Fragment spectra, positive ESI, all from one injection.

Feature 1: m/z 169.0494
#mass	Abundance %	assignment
93.0697	31
107.0853	37
109.0283	32	C6H5O2+ loss of C2H4O2
123.0438	95	C7H7O2+ loss of CH2O2
123.1166	20
128.9505	39
133.1010	20
141.0544	100	C7H9O3+ loss of CO
151.0385	18	C8H7O3+ loss of H2O
169.0493	72	C8H9O4+ (precursor)
-> C8H9O4+; most likely C8H8O4 as [M+H]+. No structure assigned. Eluted at 5.4 min.
Structure candidates for C8H8O4 [M+H]+, most likely first: 2,6-Dimethoxyquinone, COC1=CC(=O)C=C(OC)C1=O, p=0.16 | 2,5-Dimethoxy-1,4-benzoquinone, COC1=CC(=O)C(OC)=CC1=O, p=0.10 | 4,5-dimethoxycyclohexa-3,5-diene-1,2-dione, COC1=CC(=O)C(=O)C=C1OC, p=0.04 | 3,5-dimethoxycyclohexa-3,5-diene-1,2-dione, COC1=CC(=O)C(=O)C(OC)=C1, p=0.04 | other, p=0.66

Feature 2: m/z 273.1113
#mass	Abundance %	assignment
107.0489	58	C7H7O+ loss of C9H10O3
137.0595	100	C8H9O2+ loss of C8H8O2
149.0594	9	C9H9O2+ loss of C7H8O2
181.0641	10	C13H9O+ loss of C3H8O3
209.9610	77
213.0903	20	C14H13O2+ loss of C2H4O2
223.9417	7
227.9705	10
232.9763	64
241.0858	17	C15H13O3+ loss of CH4O
-> The ion is C16H17O4+. Eluted at 5.5 min.

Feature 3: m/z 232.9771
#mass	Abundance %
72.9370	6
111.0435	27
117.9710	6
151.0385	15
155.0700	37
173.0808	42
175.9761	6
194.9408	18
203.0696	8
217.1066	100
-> Unassigned. Eluted at 5.5 min.

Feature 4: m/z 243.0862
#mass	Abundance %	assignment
57.0700	9	C4H9+ loss of C7H6O6
71.0854	10	C5H11+ loss of C6H4O6
93.0336	9	C6H5O+ loss of C5H10O5
111.0436	10	C6H7O2+ loss of C5H8O4
125.0595	47	C7H9O2+ loss of C4H6O4
137.0595	100	C8H9O2+ loss of C3H6O4
138.0629	9
151.0388	25	C8H7O3+ loss of C3H8O3
154.0256	10
169.0493	58	C8H9O4+ loss of C3H6O2
-> C11H15O6+; most likely C11H14O6 as [M+H]+. No structure assigned. Likely class: Benzene and substituted derivatives. Eluted at 5.5 min.
Structure candidates for C11H14O6 [M+H]+, most likely first: 2,3-dihydroxypropyl 4-hydroxy-3-methoxybenzoate, COc1cc(C(=O)OCC(O)CO)ccc1O (in silico), p=0.13 | 4-(2,3-dihydroxypropoxy)-3-methoxybenzoic acid, COc1cc(C(=O)O)ccc1OCC(O)CO, p=0.10 | COc1cc(C(=O)OC(CO)CO)ccc1O (in silico), p=0.06 | 4-(1,3-dihydroxypropan-2-yloxy)-3-methoxybenzoic acid, COc1cc(C(=O)O)ccc1OC(CO)CO, p=0.03 | other, p=0.68

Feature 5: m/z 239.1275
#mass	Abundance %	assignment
59.0494	25	C3H7O+ loss of C10H12O3
89.0592	4
91.0540	5	C7H7+ loss of C6H12O4
105.0333	100	C7H5O+ loss of C6H14O3
137.0600	4
149.0593	3
162.9687	4
163.0750	74	C10H11O2+ loss of C3H8O2
181.9688	3
-> C13H19O4+; most likely C13H18O4 as [M+H]+. No structure assigned. Eluted at 5.5 min.
Structure candidates for C13H18O4 [M+H]+, most likely first: 2-[2-(2-methoxyethoxy)ethoxy]-1-phenylethanone, COCCOCCOCC(=O)c1ccccc1, p=0.14 | 1-(2-hydroxypropoxy)propan-2-yl benzoate, CC(O)COCC(C)OC(=O)c1ccccc1, p=0.09 | other, p=0.77

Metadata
The study covers: Bacteria, Fungi
Mass spectrometer: Q Exactive Plus
Preparation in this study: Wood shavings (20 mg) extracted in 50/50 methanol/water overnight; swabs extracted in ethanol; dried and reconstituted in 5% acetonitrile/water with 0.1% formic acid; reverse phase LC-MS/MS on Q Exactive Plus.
Sample: extract: 50% methanol soak; method: reverse phase LC-MS/MS, Q Exactive Plus; material: wood shavings extract
Study: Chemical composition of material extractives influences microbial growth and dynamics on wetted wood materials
